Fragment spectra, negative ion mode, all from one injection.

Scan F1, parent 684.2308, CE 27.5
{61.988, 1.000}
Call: No confident match or formula.

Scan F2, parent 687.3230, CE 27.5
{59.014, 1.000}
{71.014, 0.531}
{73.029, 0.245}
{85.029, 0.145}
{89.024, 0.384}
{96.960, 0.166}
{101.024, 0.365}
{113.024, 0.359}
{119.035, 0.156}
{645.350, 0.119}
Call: C33H51O15-; most likely C33H52O15 as [M-H]-. No structure assigned.
Peak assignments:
  59.014 C2H3O2-
  71.014 C3H3O2-
  73.029 C3H5O2-
  85.029 C4H5O2-
  89.024 C3H5O3-
  101.024 C4H5O3-
  113.024 C5H5O3-
  119.035 C4H7O4-

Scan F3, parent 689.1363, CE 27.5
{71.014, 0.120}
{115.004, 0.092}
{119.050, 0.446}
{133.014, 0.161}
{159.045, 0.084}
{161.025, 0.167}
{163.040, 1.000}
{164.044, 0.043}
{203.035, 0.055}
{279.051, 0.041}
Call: Ion formula probably C31H29O18-.
Peak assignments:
  71.014 C3H3O2-
  115.004 C4H3O4-
  119.050 C8H7O-
  133.014 C4H5O5-
  159.045 C10H7O2-
  161.025 C9H5O3-
  163.040 C9H7O3-
  203.035 C11H7O4-
  279.051 C13H11O7-

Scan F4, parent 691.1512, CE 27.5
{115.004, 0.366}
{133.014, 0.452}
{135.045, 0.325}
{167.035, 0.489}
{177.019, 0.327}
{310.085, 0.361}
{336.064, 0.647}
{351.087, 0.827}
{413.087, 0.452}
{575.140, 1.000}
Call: Formula only (level 4): C31H32O18, [M-H]-.
Peak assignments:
  115.004 C4H3O4-
  133.014 C4H5O5-
  135.045 C8H7O2-
  167.035 C8H7O4-
  177.019 C9H5O4-
  310.085 C18H14O5-•
  336.064 C19H12O6-•
  351.087 C20H15O6-
  413.087 C21H17O9-
  575.140 C27H27O14-

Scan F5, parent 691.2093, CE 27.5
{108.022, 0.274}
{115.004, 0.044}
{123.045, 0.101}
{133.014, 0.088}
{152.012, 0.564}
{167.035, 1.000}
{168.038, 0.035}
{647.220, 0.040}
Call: The ion is C29H39O19-. Likely class: Tannins.
Peak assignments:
  108.022 C6H4O2-•
  115.004 C4H3O4-
  123.045 C7H7O2-
  133.014 C4H5O5-
  152.012 C7H4O4-•
  167.035 C8H7O4-
  647.220 C28H39O17-

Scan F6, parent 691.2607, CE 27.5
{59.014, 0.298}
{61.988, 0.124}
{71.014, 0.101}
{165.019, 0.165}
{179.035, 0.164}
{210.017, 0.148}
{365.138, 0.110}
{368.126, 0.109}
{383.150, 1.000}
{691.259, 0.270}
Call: The ion is C34H43O15-.
Peak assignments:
  59.014 C2H3O2-
  71.014 C3H3O2-
  165.019 C8H5O4-
  179.035 C9H7O4-
  210.017 C9H6O6-•
  368.126 C21H20O6-•
  383.150 C22H23O6-
  691.259 C34H43O15- (precursor)

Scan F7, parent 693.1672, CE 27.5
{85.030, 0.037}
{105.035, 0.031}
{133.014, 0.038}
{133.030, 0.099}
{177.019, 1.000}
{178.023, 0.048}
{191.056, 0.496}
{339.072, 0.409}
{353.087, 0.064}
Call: The ion is C31H33O18-.
Peak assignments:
  133.030 C8H5O2-
  177.019 C9H5O4-
  191.056 C7H11O6-
  339.072 C15H15O9-
  353.087 C16H17O9-

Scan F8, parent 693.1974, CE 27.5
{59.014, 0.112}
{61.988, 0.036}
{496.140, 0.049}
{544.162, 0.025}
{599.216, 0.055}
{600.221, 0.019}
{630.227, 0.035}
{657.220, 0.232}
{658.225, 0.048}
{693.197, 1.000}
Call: Unassigned.

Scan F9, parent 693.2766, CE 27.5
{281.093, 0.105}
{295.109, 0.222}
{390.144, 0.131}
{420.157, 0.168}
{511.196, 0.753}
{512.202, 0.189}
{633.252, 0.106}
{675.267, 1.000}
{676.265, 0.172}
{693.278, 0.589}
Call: The ion is best explained as C33H40F3N4O9-.
Peak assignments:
  390.144 C20H19F3N3O2-
  420.157 C23H22N3O5-
  633.252 C31H37F2N3O9-•
  675.267 C33H38F3N4O8-
  693.278 C33H40F3N4O9- (precursor)

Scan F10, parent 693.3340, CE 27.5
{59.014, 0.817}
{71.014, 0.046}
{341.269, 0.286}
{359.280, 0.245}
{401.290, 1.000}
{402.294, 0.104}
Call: Ion formula probably C32H53O16-.
Peak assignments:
  59.014 C2H3O2-
  71.014 C3H3O2-
  341.269 C20H37O4-
  359.280 C20H39O5-
  401.290 C22H41O6-

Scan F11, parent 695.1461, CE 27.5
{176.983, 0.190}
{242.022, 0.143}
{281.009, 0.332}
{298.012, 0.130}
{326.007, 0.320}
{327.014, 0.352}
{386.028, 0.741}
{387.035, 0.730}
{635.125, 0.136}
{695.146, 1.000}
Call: The ion is C30H31O19-. Likely class: Flavonoids.
Peak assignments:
  386.028 C18H10O10-•
  635.125 C28H27O17-
  695.146 C30H31O19- (precursor)

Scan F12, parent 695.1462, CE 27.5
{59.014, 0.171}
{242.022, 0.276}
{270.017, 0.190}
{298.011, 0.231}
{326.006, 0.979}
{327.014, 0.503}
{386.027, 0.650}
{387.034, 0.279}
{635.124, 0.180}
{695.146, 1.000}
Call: The ion is C30H31O19-. Likely class: Flavonoids.
Peak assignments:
  59.014 C2H3O2-
  386.027 C18H10O10-•
  695.146 C30H31O19- (precursor)

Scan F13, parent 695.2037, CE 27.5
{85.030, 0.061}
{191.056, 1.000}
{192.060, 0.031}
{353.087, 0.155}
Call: C28H39O20- fits the precursor and fragments; [M-H]- of C28H40O20. Structure not assigned.
Peak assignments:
  85.030 C4H5O2-
  191.056 C7H11O6-
  353.087 C16H17O9-

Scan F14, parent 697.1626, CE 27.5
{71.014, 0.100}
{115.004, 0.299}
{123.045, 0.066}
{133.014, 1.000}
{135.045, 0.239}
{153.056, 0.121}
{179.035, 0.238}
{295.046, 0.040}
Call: Ion formula probably C30H33O19-.
Peak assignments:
  71.014 C3H3O2-
  115.004 C4H3O4-
  123.045 C7H7O2-
  133.014 C4H5O5-
  135.045 C8H7O2-
  153.056 C8H9O3-
  179.035 C9H7O4-
  295.046 C13H11O8-

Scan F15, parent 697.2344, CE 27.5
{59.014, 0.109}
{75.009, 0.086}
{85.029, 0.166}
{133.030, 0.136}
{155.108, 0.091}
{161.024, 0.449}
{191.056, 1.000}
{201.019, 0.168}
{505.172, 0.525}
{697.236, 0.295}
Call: The ion is C32H41O17-.
Peak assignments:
  59.014 C2H3O2-
  75.009 C2H3O3-
  85.029 C4H5O2-
  133.030 C8H5O2-
  155.108 C9H15O2-
  161.024 C9H5O3-
  191.056 C7H11O6-
  505.172 C25H29O11-
  697.236 C32H41O17- (precursor)

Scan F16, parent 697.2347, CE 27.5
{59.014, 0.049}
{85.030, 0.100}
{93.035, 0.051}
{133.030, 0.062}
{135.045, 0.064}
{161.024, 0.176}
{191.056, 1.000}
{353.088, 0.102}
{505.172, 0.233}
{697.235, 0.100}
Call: The ion is C32H41O17-.
Peak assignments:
  59.014 C2H3O2-
  85.030 C4H5O2-
  93.035 C6H5O-
  133.030 C8H5O2-
  135.045 C8H7O2-
  161.024 C9H5O3-
  191.056 C7H11O6-
  353.088 C16H17O9-
  505.172 C25H29O11-
  697.235 C32H41O17- (precursor)

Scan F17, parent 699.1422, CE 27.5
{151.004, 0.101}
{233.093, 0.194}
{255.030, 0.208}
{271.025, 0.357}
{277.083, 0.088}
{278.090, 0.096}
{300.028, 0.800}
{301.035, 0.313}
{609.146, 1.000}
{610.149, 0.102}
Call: C29H31O20-; most likely C28H30O18 as [M+HCOO]-. No structure assigned. Likely class: Flavonoids.
Peak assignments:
  300.028 C15H8O7-•
  609.146 C27H29O16-

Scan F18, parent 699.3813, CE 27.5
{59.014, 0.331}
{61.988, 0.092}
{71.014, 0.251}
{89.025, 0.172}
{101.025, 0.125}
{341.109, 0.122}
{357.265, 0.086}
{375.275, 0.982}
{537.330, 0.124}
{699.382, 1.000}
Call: C32H59O16-; most likely C32H60O16 as [M-H]-. No structure assigned.
Peak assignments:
  59.014 C2H3O2-
  71.014 C3H3O2-
  89.025 C3H5O3-
  101.025 C4H5O3-
  341.109 C12H21O11-
  357.265 C20H37O5-
  375.275 C20H39O6-
  537.330 C26H49O11-
  699.382 C32H59O16- (precursor)

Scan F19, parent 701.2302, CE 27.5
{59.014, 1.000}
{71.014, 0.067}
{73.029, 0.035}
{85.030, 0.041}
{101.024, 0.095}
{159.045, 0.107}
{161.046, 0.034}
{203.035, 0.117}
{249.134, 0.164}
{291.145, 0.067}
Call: Ion formula probably C31H41O18-.
Peak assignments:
  59.014 C2H3O2-
  71.014 C3H3O2-
  85.030 C4H5O2-
  101.024 C4H5O3-
  159.045 C10H7O2-
  203.035 C11H7O4-
  249.134 C11H21O6-
  291.145 C13H23O7-

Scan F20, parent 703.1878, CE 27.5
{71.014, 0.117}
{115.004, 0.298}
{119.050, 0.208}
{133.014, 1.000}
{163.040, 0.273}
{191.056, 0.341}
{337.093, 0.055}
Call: Formula C33H36O17 ([M-H]-), rings plus double bonds: 16. No structure assigned.
Peak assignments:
  71.014 C3H3O2-
  115.004 C4H3O4-
  119.050 C8H7O-
  133.014 C4H5O5-
  163.040 C9H7O3-
  191.056 C7H11O6-
  337.093 C16H17O8-

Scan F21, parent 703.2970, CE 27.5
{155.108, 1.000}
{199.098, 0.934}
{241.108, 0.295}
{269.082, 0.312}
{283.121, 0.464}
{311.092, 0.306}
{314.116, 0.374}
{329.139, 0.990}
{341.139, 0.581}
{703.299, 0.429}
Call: The ion is C36H47O14-.
Peak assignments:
  155.108 C9H15O2-
  199.098 C10H15O4-
  241.108 C12H17O5-
  269.082 C16H13O4-
  311.092 C18H15O5-
  314.116 C18H18O5-•
  329.139 C19H21O5-
  341.139 C20H21O5-
  703.299 C36H47O14- (precursor)

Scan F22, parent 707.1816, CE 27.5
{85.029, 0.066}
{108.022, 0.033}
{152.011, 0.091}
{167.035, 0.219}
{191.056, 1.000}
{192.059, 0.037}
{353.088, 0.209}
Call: The ion is C32H35O18-. Likely class: Organooxygen compounds.
Peak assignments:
  85.029 C4H5O2-
  167.035 C8H7O4-
  191.056 C7H11O6-
  353.088 C16H17O9-

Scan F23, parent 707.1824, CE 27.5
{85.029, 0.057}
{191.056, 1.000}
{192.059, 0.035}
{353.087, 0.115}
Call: The ion is C32H35O18-. Likely class: Organooxygen compounds.
Peak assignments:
  85.029 C4H5O2-
  191.056 C7H11O6-
  353.087 C16H17O9-
Candidates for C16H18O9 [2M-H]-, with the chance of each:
  0.30 Chlorogenic Acid, O=C(C=Cc1ccc(O)c(O)c1)OC1CC(O)(C(=O)O)CC(O)C1O
  0.70 something else

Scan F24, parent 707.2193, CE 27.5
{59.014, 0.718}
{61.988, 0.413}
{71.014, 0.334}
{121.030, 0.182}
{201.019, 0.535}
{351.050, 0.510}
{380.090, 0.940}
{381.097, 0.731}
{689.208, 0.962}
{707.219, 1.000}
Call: The ion is C33H39O17-.
Peak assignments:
  59.014 C2H3O2-
  71.014 C3H3O2-
  121.030 C7H5O2-
  380.090 C21H16O7-•
  689.208 C33H37O16-
  707.219 C33H39O17- (precursor)

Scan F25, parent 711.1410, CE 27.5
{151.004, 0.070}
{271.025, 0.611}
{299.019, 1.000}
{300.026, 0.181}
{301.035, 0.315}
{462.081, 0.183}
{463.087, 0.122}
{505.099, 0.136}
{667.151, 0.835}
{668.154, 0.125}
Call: [M-H]- of C30H32O20: quercetin 3-O-(6''-malonyl-glucoside) 7-O-glucoside, O=C(O)CC(=O)OCC1OC(Oc2c(-c3ccc(O)c(O)c3)oc3cc(OC4OC(CO)C(O)C(O)C4O)cc(O)c3c2=O)C(O)C(O)C1O, or an isomer much like it. Likely class: Flavonoids.
Peak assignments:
  301.035 C15H9O7-
  462.081 C21H18O12-•
  505.099 C23H21O13-
  667.151 C29H31O18-
Candidates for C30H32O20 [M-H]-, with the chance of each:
  0.16 quercetin 3-O-(6''-malonyl-glucoside) 7-O-glucoside, O=C(O)CC(=O)OCC1OC(Oc2c(-c3ccc(O)c(O)c3)oc3cc(OC4OC(CO)C(O)C(O)C4O)cc(O)c3c2=O)C(O)C(O)C1O
  0.08 O=C(O)CC(=O)OCC1OC(Oc2c(-c3ccc(OC4OC(CO)C(O)C(O)C4O)c(O)c3)oc3cc(O)cc(O)c3c2=O)C(O)C(O)C1O
  0.76 something else

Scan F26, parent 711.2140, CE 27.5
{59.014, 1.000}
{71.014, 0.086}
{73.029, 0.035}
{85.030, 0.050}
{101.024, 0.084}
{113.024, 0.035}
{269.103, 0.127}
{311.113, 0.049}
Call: C32H39O18-; most likely C31H38O16 as [M+HCOO]-. No structure assigned.
Peak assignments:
  59.014 C2H3O2-
  71.014 C3H3O2-
  85.030 C4H5O2-
  101.024 C4H5O3-
  269.103 C13H17O6-

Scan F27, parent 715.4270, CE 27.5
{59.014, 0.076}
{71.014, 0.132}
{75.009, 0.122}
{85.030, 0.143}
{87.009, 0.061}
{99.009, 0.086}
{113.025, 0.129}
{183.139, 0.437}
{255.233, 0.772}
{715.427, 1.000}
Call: C37H63O13-; most likely C37H64O13 as [M-H]-. No structure assigned.
Peak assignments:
  59.014 C2H3O2-
  71.014 C3H3O2-
  75.009 C2H3O3-
  85.030 C4H5O2-
  87.009 C3H3O3-
  99.009 C4H3O3-
  113.025 C5H5O3-
  183.139 C11H19O2-
  255.233 C16H31O2-
  715.427 C37H63O13- (precursor)

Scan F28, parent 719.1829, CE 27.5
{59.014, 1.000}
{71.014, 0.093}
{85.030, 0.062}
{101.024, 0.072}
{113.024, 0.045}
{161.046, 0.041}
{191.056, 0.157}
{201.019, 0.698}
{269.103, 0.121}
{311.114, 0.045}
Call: Ion C33H35O18-; neutral C33H36O18, RDBE 16; structure open.
Peak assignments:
  59.014 C2H3O2-
  71.014 C3H3O2-
  85.030 C4H5O2-
  101.024 C4H5O3-
  113.024 C5H5O3-
  161.046 C6H9O5-
  191.056 C7H11O6-
  269.103 C13H17O6-
  311.114 C15H19O7-

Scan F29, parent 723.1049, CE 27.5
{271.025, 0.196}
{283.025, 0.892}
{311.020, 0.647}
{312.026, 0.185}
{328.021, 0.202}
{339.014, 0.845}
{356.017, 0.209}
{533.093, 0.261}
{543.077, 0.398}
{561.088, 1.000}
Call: Unknown.

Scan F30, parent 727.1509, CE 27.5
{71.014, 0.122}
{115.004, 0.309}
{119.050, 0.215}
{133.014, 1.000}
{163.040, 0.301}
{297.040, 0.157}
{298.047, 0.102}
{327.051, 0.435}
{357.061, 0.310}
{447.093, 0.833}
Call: C34H31O18-; most likely C34H32O18 as [M-H]-. No structure assigned.
Peak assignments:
  71.014 C3H3O2-
  115.004 C4H3O4-
  119.050 C8H7O-
  133.014 C4H5O5-
  163.040 C9H7O3-
  297.040 C16H9O6-
  327.051 C17H11O7-
  357.061 C18H13O8-
  447.093 C21H19O11-

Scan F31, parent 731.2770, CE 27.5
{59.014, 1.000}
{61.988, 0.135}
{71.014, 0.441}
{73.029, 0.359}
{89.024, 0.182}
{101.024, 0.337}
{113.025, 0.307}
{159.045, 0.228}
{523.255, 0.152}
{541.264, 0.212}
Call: The ion is C33H47O18-.
Peak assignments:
  59.014 C2H3O2-
  71.014 C3H3O2-
  73.029 C3H5O2-
  89.024 C3H5O3-
  101.024 C4H5O3-
  113.025 C5H5O3-
  159.045 C10H7O2-
  523.255 C27H39O10-

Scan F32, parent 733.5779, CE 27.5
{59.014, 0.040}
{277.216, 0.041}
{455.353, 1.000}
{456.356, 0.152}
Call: No confident match or formula.

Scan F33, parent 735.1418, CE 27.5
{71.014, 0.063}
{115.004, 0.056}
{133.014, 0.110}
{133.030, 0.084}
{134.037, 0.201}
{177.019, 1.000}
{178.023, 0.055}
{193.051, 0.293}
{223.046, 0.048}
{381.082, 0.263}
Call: Ion formula probably C32H31O20-.
Peak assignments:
  71.014 C3H3O2-
  115.004 C4H3O4-
  133.014 C4H5O5-
  133.030 C8H5O2-
  134.037 C8H6O2-•
  177.019 C9H5O4-
  193.051 C10H9O4-
  223.046 C7H11O8-
  381.082 C17H17O10-

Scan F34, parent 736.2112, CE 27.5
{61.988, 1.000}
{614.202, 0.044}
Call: Not annotated.

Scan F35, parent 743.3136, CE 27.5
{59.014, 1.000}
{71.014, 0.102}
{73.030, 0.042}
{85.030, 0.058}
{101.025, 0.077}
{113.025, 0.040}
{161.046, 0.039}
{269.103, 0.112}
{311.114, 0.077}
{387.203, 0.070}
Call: Ion formula probably C35H51O17-.
Peak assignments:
  59.014 C2H3O2-
  71.014 C3H3O2-
  73.030 C3H5O2-
  85.030 C4H5O2-
  101.025 C4H5O3-
  113.025 C5H5O3-
  269.103 C13H17O6-
  311.114 C15H19O7-
  387.203 C19H31O8-

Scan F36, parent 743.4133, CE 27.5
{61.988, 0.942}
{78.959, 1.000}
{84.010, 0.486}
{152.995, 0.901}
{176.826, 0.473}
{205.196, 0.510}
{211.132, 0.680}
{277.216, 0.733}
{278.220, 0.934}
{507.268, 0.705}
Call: Unknown.

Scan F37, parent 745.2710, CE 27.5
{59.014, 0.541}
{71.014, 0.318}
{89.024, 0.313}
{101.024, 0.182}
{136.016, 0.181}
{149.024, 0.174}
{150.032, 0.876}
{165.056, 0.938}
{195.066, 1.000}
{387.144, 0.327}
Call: C37H45O16-; most likely C37H46O16 as [M-H]-. No structure assigned. Likely class: Lignan glycosides.
Peak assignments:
  59.014 C2H3O2-
  71.014 C3H3O2-
  89.024 C3H5O3-
  101.024 C4H5O3-
  136.016 C7H4O3-•
  149.024 C8H5O3-
  150.032 C8H6O3-•
  165.056 C9H9O3-
  195.066 C10H11O4-
  387.144 C21H23O7-

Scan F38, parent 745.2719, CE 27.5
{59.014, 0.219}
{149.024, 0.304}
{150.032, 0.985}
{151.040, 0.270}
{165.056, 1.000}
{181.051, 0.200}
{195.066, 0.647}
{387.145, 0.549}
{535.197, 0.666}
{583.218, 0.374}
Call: C37H45O16-; most likely C37H46O16 as [M-H]-. No structure assigned. Likely class: Lignan glycosides.
Peak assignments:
  59.014 C2H3O2-
  149.024 C8H5O3-
  150.032 C8H6O3-•
  151.040 C8H7O3-
  165.056 C9H9O3-
  181.051 C9H9O4-
  195.066 C10H11O4-
  387.145 C21H23O7-
  535.197 C30H31O9-
  583.218 C31H35O11-

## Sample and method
Organism listed for the study: Ficus carica
Instrument: Q Exactive
Project: Reference metabolome of Ficus carica, several tissues, redundant spectra removed
